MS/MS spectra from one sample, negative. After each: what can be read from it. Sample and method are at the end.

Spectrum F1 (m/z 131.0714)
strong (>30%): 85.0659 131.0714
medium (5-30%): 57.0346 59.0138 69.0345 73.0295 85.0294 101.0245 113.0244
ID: Composition C6H11O3-; not identified further. Estimated probability 1.00.
Peaks: 57.0346 = C3H5O- | 59.0138 = C2H3O2- | 69.0345 = C4H5O- | 73.0295 = C3H5O2- | 85.0294 = C4H5O2- | 85.0659 = C5H9O- | 101.0245 = C4H5O3- | 131.0714 = C6H11O3- precursor

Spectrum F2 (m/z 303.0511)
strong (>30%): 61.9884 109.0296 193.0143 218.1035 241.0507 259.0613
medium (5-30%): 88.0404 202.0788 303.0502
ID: Composition C15H11O7-; not identified further. Estimated probability 1.00.
Peaks: 109.0296 = C6H5O2- | 193.0143 = C9H5O5- | 241.0507 = C14H9O4- | 259.0613 = C14H11O5- | 303.0502 = C15H11O7- precursor

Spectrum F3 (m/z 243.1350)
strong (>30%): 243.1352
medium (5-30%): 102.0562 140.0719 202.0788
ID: Composition C11H19N2O4-; not identified further. Likely class: Carboxylic acids and derivatives. Estimated probability 0.98.
Peaks: 102.0562 = C4H8NO2- | 140.0719 = C7H10NO2- | 243.1352 = C11H19N2O4- precursor

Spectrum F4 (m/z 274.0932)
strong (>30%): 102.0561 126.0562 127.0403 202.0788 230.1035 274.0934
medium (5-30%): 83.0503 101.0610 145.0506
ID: C11H16NO7-; most likely C11H17NO7 as [M-H]-. No structure assigned. Estimated probability 0.99.
Peaks: 83.0503 = C5H7O- | 101.0610 = C5H9O2- | 102.0561 = C4H8NO2- | 126.0562 = C6H8NO2- | 127.0403 = C6H7O3- | 145.0506 = C6H9O4- | 230.1035 = C10H16NO5- | 274.0934 = C11H16NO7- precursor
Candidates for C11H17NO7 [M-H]-, with the chance of each: 0.11 2-[[(4R)-4-carboxypentanoyl]amino]pentanedioic acid, CC(CCC(=O)NC(CCC(=O)O)C(=O)O)C(=O)O | 0.06 2-(5-carboxypentanoylamino)pentanedioic acid, O=C(O)CCCCC(=O)NC(CCC(=O)O)C(=O)O (in silico) | 0.03 CC(CCC(=O)O)C(=O)NC(CCC(=O)O)C(=O)O (in silico) | 0.03 CC(CC(=O)O)CC(=O)NC(CCC(=O)O)C(=O)O (in silico) | 0.77 other

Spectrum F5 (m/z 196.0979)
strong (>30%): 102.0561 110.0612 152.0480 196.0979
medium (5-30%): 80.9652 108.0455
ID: C10H14NO3-; most likely C10H15NO3 as [M-H]-. No structure assigned. Estimated probability 0.95.
Peaks: 102.0561 = C4H8NO2- | 108.0455 = C6H6NO- | 110.0612 = C6H8NO- | 152.0480 = C8H8O3-• | 196.0979 = C10H14NO3- precursor
Candidates for C10H15NO3 [M-H]-, with the chance of each: 0.24 4-[[(2E,4E)-hexa-2,4-dienoyl]amino]butanoic acid, CC=CC=CC(=O)NCCCC(=O)O | 0.06 3-(hexa-2,4-dienoylamino)-2-methylpropanoic acid, CC=CC=CC(=O)NCC(C)C(=O)O | 0.04 4-(cyclopent-3-ene-1-carbonylamino)butanoic acid, O=C(O)CCCNC(=O)C1CC=CC1 | 0.66 other

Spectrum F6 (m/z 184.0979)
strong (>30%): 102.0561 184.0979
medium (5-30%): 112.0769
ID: C9H14NO3-; most likely C9H15NO3 as [M-H]-. No structure assigned. Likely class: Carboxylic acids and derivatives. Estimated probability 0.97.
Peaks: 102.0561 = C4H8NO2- | 112.0769 = C6H10NO- | 184.0979 = C9H14NO3- precursor

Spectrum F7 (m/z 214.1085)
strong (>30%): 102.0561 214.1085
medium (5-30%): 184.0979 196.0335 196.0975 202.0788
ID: Composition C10H16NO4-; not identified further. Estimated probability 1.00.
Peaks: 102.0561 = C4H8NO2- | 184.0979 = C9H14NO3- | 196.0975 = C10H14NO3- | 214.1085 = C10H16NO4- precursor

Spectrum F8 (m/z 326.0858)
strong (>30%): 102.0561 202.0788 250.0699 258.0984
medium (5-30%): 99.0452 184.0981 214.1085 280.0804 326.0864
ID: Composition C12H17NNaO8-; not identified further. This ion alone may not settle the call. Estimated probability 0.97.
Peaks: 99.0452 = C5H7O2- | 102.0561 = C4H8NO2- | 184.0981 = C9H14NO3- | 214.1085 = C10H16NO4- | 250.0699 = C10H13NNaO5- | 258.0984 = C11H16NO6- | 280.0804 = C11H15NNaO6- | 326.0864 = C12H17NNaO8- precursor

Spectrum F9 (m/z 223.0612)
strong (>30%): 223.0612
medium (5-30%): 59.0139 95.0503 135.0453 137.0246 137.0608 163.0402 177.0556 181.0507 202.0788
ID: Composition C11H11O5-; not identified further. Estimated probability 1.00.
Peaks: 59.0139 = C2H3O2- | 95.0503 = C6H7O- | 135.0453 = C8H7O2- | 137.0246 = C7H5O3- | 137.0608 = C8H9O2- | 163.0402 = C9H7O3- | 177.0556 = C10H9O3- | 181.0507 = C9H9O4- | 223.0612 = C11H11O5- precursor

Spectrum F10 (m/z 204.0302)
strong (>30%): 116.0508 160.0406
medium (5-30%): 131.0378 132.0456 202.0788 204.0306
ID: Composition C10H6NO4-; not identified further. Likely class: Quinolines and derivatives. Estimated probability 1.00.
Peaks: 116.0508 = C8H6N- | 131.0378 = C8H5NO-• | 132.0456 = C8H6NO- | 160.0406 = C9H6NO2- | 204.0306 = C10H6NO4- precursor

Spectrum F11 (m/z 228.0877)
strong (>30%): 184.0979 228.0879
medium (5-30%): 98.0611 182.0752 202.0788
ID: C10H14NO5-; most likely C10H15NO5 as [M-H]-. No structure assigned. Likely class: Carboxylic acids and derivatives. Estimated probability 0.92.
Peaks: 98.0611 = C5H8NO- | 184.0979 = C9H14NO3- | 228.0879 = C10H14NO5- precursor

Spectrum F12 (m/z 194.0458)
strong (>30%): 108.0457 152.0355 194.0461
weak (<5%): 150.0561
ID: C9H8NO4-; most likely C9H9NO4 as [M-H]-. No structure assigned. Likely class: Benzene and substituted derivatives. Estimated probability 1.00.
Peaks: 108.0457 = C6H6NO- | 150.0561 = C8H8NO2- | 152.0355 = C7H6NO3- | 194.0461 = C9H8NO4- precursor
Candidates for C9H9NO4 [M-H]-, with the chance of each: 0.10 4-acetamido-3-hydroxybenzoic acid, CC(=O)Nc1ccc(C(=O)O)cc1O | 0.04 3-Acetamido-4-hydroxybenzoic acid, CC(=O)Nc1cc(C(=O)O)ccc1O | 0.86 other

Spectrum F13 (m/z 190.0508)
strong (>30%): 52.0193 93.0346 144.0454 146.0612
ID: Composition C10H8NO3-; not identified further. Estimated probability 1.00.
Peaks: 52.0193 = C3H2N- | 93.0346 = C6H5O- | 144.0454 = C9H6NO- | 146.0612 = C9H8NO-

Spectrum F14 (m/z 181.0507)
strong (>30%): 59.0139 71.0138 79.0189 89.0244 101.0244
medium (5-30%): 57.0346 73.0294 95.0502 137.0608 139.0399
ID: Composition C9H9O4-; not identified further. Estimated probability 1.00.
Peaks: 57.0346 = C3H5O- | 59.0139 = C2H3O2- | 71.0138 = C3H3O2- | 73.0294 = C3H5O2- | 79.0189 = C5H3O- | 89.0244 = C3H5O3- | 95.0502 = C6H7O- | 101.0244 = C4H5O3- | 137.0608 = C8H9O2- | 139.0399 = C7H7O3-

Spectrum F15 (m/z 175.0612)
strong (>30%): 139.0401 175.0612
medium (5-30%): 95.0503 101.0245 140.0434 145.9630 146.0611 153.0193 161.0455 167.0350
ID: Composition C7H11O5-; not identified further. Estimated probability 1.00.
Peaks: 95.0503 = C6H7O- | 101.0245 = C4H5O3- | 139.0401 = C7H7O3- | 161.0455 = C6H9O5- | 175.0612 = C7H11O5- precursor

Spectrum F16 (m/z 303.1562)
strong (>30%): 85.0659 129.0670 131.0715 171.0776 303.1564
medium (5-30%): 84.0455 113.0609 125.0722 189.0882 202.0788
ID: Composition C13H23N2O6-; not identified further. Likely class: Carboxylic acids and derivatives. Estimated probability 0.98.
Peaks: 84.0455 = C4H6NO- | 85.0659 = C5H9O- | 113.0609 = C6H9O2- | 125.0722 = C6H9N2O- | 129.0670 = C5H9N2O2- | 131.0715 = C6H11O3- | 171.0776 = C7H11N2O3- | 189.0882 = C7H13N2O4- | 303.1564 = C13H23N2O6- precursor

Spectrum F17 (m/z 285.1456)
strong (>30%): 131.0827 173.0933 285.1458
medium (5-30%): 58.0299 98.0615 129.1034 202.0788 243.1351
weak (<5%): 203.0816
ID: C13H21N2O5-; most likely C13H22N2O5 as [M-H]-. No structure assigned. Likely class: Carboxylic acids and derivatives. Estimated probability 0.97.
Peaks: 58.0299 = C2H4NO- | 98.0615 = C5H8NO- | 129.1034 = C6H13N2O- | 131.0827 = C5H11N2O2- | 173.0933 = C7H13N2O3- | 243.1351 = C11H19N2O4- | 285.1458 = C13H21N2O5- precursor
Candidates for C13H22N2O5 [M-H]-, with the chance of each: 0.14 CC(=O)NC(CCCNC(=O)C=C(C)CCO)C(=O)O (in silico) | 0.86 other

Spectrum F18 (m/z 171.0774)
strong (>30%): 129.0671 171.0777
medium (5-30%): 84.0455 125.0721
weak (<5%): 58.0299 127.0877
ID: Composition C7H11N2O3-; not identified further. Likely class: Carboxylic acids and derivatives. Possibly formed in the source. Estimated probability 1.00.
Peaks: 58.0299 = C2H4NO- | 84.0455 = C4H6NO- | 125.0721 = C6H9N2O- | 127.0877 = C6H11N2O- | 129.0671 = C5H9N2O2- | 171.0777 = C7H11N2O3- precursor

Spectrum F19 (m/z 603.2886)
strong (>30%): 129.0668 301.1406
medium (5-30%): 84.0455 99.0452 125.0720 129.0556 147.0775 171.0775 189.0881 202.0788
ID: Composition C26H43N4O12-; not identified further. Likely class: Carboxylic acids and derivatives. Estimated probability 0.98.
Peaks: 84.0455 = C4H6NO- | 99.0452 = C5H7O2- | 125.0720 = C6H9N2O- | 129.0556 = C6H9O3- | 129.0668 = C5H9N2O2- | 147.0775 = C5H11N2O3- | 171.0775 = C7H11N2O3- | 189.0881 = C7H13N2O4- | 301.1406 = C13H21N2O6-

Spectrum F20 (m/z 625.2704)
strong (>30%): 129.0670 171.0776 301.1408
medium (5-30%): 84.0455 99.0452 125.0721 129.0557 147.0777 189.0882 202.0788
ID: Composition C26H42N4NaO12-; not identified further. This ion alone may not settle the call. Estimated probability 0.96.
Peaks: 84.0455 = C4H6NO- | 99.0452 = C5H7O2- | 125.0721 = C6H9N2O- | 129.0557 = C6H9O3- | 129.0670 = C5H9N2O2- | 147.0777 = C5H11N2O3- | 171.0776 = C7H11N2O3- | 189.0882 = C7H13N2O4- | 301.1408 = C13H21N2O6-

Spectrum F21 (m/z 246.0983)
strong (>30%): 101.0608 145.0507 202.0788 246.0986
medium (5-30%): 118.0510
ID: C10H16NO6-; most likely C10H17NO6 as [M-H]-. No structure assigned. Likely class: Carboxylic acids and derivatives. Estimated probability 1.00.
Peaks: 101.0608 = C5H9O2- | 118.0510 = C4H8NO3- | 145.0507 = C6H9O4- | 246.0986 = C10H16NO6- precursor
Candidates for C10H17NO6 [M-H]-, with the chance of each: 0.16 NC(CCOC(=O)CCCCC(=O)O)C(=O)O (in silico) | 0.84 other

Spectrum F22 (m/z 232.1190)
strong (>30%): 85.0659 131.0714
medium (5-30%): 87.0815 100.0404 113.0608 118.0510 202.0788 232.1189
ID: Composition C10H18NO5-; not identified further. Estimated probability 1.00.
Peaks: 85.0659 = C5H9O- | 87.0815 = C5H11O- | 100.0404 = C4H6NO2- | 113.0608 = C6H9O2- | 118.0510 = C4H8NO3- | 131.0714 = C6H11O3- | 232.1189 = C10H18NO5- precursor

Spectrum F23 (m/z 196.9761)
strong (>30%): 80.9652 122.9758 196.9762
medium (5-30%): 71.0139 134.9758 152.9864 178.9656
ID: C4H5O7S-; most likely C4H6O7S as [M-H]-. No structure assigned. Estimated probability 1.00.
Peaks: 71.0139 = C3H3O2- | 80.9652 = HO3S- | 122.9758 = C2H3O4S- | 134.9758 = C3H3O4S- | 152.9864 = C3H5O5S- | 178.9656 = C4H3O6S- | 196.9762 = C4H5O7S- precursor
Candidates for C4H6O7S [M-H]-, with the chance of each: 0.07 Sulfosuccinic acid, O=C(O)CC(C(=O)O)S(=O)(=O)O | 0.06 O=C(O)C(=O)C(O)CS(=O)(=O)O (in silico) | 0.87 other

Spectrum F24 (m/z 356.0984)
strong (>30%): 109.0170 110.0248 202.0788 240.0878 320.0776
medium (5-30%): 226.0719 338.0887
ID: C15H18NO9- fits the precursor and fragments; [M-H]- of C15H19NO9. Structure not assigned.
Peaks: 109.0170 = C5H3NO2-• | 110.0248 = C5H4NO2- | 226.0719 = C10H12NO5- | 240.0878 = C11H14NO5- | 320.0776 = C15H14NO7- | 338.0887 = C15H16NO8-

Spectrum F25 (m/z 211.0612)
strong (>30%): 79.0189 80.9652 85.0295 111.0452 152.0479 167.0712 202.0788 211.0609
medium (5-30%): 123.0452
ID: Composition C10H11O5-; not identified further. Estimated probability 1.00.
Peaks: 79.0189 = C5H3O- | 85.0295 = C4H5O2- | 111.0452 = C6H7O2- | 123.0452 = C7H7O2- | 152.0479 = C8H8O3-• | 167.0712 = C9H11O3- | 211.0609 = C10H11O5- precursor

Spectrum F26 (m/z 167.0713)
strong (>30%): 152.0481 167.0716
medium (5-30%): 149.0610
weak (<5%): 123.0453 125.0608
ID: C9H11O3-; most likely C9H12O3 as [M-H]-. No structure assigned. Estimated probability 0.99.
Peaks: 123.0453 = C7H7O2- | 125.0608 = C7H9O2- | 149.0610 = C9H9O2- | 152.0481 = C8H8O3-• | 167.0716 = C9H11O3- precursor
Candidates for C9H12O3 [M-H]-, with the chance of each: 0.11 3,6-dihydroxy-4,5,6-trimethylcyclohexa-2,4-dien-1-one, CC1=C(C)C(C)(O)C(=O)C=C1O | 0.08 5-hydroxy-2,3,5-trimethylcyclohex-2-ene-1,4-dione, CC1=C(C)C(=O)C(C)(O)CC1=O | 0.05 5-hydroxy-2,5,6-trimethylcyclohex-2-ene-1,4-dione, CC1=CC(=O)C(C)(O)C(C)C1=O | 0.05 2-Cyclohexene-1,4-dione, 2-hydroxy-3,5,5-trimethyl-, CC1=C(O)C(=O)CC(C)(C)C1=O | 0.71 other

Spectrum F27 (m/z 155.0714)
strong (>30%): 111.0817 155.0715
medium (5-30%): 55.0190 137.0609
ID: C8H11O3-; most likely C8H12O3 as [M-H]-. No structure assigned. Estimated probability 0.92.
Peaks: 55.0190 = C3H3O- | 111.0817 = C7H11O- | 137.0609 = C8H9O2- | 155.0715 = C8H11O3- precursor

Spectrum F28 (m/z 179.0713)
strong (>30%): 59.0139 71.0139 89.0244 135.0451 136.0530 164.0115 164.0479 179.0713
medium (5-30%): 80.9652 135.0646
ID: C10H11O3-; most likely C10H12O3 as [M-H]-. No structure assigned. Estimated probability 0.94.
Peaks: 59.0139 = C2H3O2- | 71.0139 = C3H3O2- | 89.0244 = C3H5O3- | 135.0451 = C8H7O2- | 136.0530 = C8H8O2-• | 164.0479 = C9H8O3-• | 179.0713 = C10H11O3- precursor

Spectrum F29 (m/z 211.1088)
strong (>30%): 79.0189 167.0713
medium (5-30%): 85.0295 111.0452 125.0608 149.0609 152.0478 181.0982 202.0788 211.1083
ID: C10H15N2O3-; most likely C10H16N2O3 as [M-H]-. No structure assigned. Estimated probability 1.00.
Peaks: 79.0189 = C5H3O- | 85.0295 = C4H5O2- | 111.0452 = C6H7O2- | 125.0608 = C7H9O2- | 149.0609 = C9H9O2- | 167.0713 = C9H11O3- | 181.0982 = C9H13N2O2- | 211.1083 = C10H15N2O3- precursor

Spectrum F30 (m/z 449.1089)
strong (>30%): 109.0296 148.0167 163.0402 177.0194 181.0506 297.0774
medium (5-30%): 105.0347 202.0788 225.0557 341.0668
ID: Composition C21H21O11-; not identified further. Estimated probability 0.98.
Peaks: 105.0347 = C7H5O- | 109.0296 = C6H5O2- | 163.0402 = C9H7O3- | 177.0194 = C9H5O4- | 181.0506 = C9H9O4- | 225.0557 = C14H9O3- | 297.0774 = C17H13O5- | 341.0668 = C18H13O7-

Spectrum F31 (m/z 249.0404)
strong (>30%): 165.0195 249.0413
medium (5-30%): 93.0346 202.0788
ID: C12H9O6-; most likely C12H10O6 as [M-H]-. No structure assigned. Estimated probability 0.93.
Peaks: 93.0346 = C6H5O- | 165.0195 = C8H5O4- | 249.0413 = C12H9O6- precursor

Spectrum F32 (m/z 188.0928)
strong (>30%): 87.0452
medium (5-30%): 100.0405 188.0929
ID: Composition C8H14NO4-; not identified further. Likely class: Carboxylic acids and derivatives. Estimated probability 1.00.
Peaks: 87.0452 = C4H7O2- | 100.0405 = C4H6NO2- | 188.0929 = C8H14NO4- precursor

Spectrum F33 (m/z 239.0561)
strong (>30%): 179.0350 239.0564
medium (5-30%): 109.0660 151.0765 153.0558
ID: Composition C11H11O6-; not identified further. Estimated probability 0.99.
Peaks: 109.0660 = C7H9O- | 151.0765 = C9H11O2- | 153.0558 = C8H9O3- | 179.0350 = C9H7O4- | 239.0564 = C11H11O6- precursor

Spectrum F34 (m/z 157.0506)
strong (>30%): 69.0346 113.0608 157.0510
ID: C7H9O4-; most likely C7H10O4 as [M-H]-. No structure assigned. Estimated probability 0.98.
Peaks: 69.0346 = C4H5O- | 113.0608 = C6H9O2- | 157.0510 = C7H9O4- precursor
Candidates for C7H10O4 [M-H]-, with the chance of each: 0.10 4,5-dimethyl-2-oxooxolane-3-carboxylic acid, CC1OC(=O)C(C(=O)O)C1C | 0.05 2,3-dimethyl-5-oxooxolane-3-carboxylic acid, CC1OC(=O)CC1(C)C(=O)O | 0.05 2,4-dimethyl-5-oxotetrahydrofuran-3-carboxylic acid, CC1OC(=O)C(C)C1C(=O)O | 0.03 3,5-dimethyl-2-oxooxolane-3-carboxylic acid, CC1CC(C)(C(=O)O)C(=O)O1 | 0.77 other

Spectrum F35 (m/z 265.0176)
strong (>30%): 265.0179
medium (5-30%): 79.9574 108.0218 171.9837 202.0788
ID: C12H9O5S-; most likely C12H10O5S as [M-H]-. No structure assigned. Likely class: Benzene and substituted derivatives. Estimated probability 1.00.
Peaks: 108.0218 = C6H4O2-• | 171.9837 = C6H4O4S-• | 265.0179 = C12H9O5S- precursor
Candidates for C12H10O5S [M-H]-, with the chance of each: 0.48 4-(4-hydroxyphenoxy)benzenesulfonic acid, O=S(=O)(O)c1ccc(Oc2ccc(O)cc2)cc1 | 0.04 4-(2-hydroxyphenoxy)benzenesulfonic acid, O=S(=O)(O)c1ccc(Oc2ccccc2O)cc1 | 0.48 other

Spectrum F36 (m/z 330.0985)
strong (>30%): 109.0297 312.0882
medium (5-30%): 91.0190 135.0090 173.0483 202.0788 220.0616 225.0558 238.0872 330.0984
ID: Composition C17H16NO6-; not identified further. Estimated probability 1.00.
Peaks: 109.0297 = C6H5O2- | 220.0616 = C11H10NO4- | 225.0558 = C14H9O3- | 238.0872 = C15H12NO2- | 312.0882 = C17H14NO5- | 330.0984 = C17H16NO6- precursor

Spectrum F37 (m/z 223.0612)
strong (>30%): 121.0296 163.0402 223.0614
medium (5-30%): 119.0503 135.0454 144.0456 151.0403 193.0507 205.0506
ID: Composition C11H11O5-; not identified further. Estimated probability 1.00.
Peaks: 119.0503 = C8H7O- | 121.0296 = C7H5O2- | 135.0454 = C8H7O2- | 151.0403 = C8H7O3- | 163.0402 = C9H7O3- | 193.0507 = C10H9O4- | 205.0506 = C11H9O4- | 223.0614 = C11H11O5- precursor

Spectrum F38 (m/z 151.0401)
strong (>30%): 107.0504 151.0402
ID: C8H7O3-; most likely C8H8O3 as [M-H]-. No structure assigned. Estimated probability 0.99.
Peaks: 107.0504 = C7H7O- | 151.0402 = C8H7O3- precursor
Candidates for C8H8O3 [M-H]-, with the chance of each: 0.19 4-hydroxyphenylacetic acid, O=C(O)Cc1ccc(O)cc1 | 0.03 Mandelic acid, O=C(O)C(O)c1ccccc1 | 0.78 other
